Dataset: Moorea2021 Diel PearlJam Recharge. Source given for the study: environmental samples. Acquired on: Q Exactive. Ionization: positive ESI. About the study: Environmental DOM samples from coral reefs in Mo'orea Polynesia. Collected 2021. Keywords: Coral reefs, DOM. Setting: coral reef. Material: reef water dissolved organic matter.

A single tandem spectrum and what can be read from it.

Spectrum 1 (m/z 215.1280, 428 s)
79.054|4% C6H7+; 81.070|4% C6H9+; 83.086|7% C6H11+; 93.070|3% C7H9+; 95.085|4% C7H11+
97.101|17% C7H13+; 99.044|2% C5H7O2+; 107.086|6% C8H11+; 109.101|4% C8H13+; 119.085|3% C9H11+
123.080|3% C8H11O+; 125.096|15% C8H13O+; 137.059|3% C8H9O2+; 137.096|6% C9H13O+; 155.070|3% C8H11O3+
155.107|3% C9H15O2+; 165.091|4% C10H13O2+; 170.154|9%; 175.015|2%; 197.096|2%
198.149|12%; 215.128|100% C11H19O4+ precursor
Interpretation: Composition C11H19O4+; not identified further. (p = 0.99)
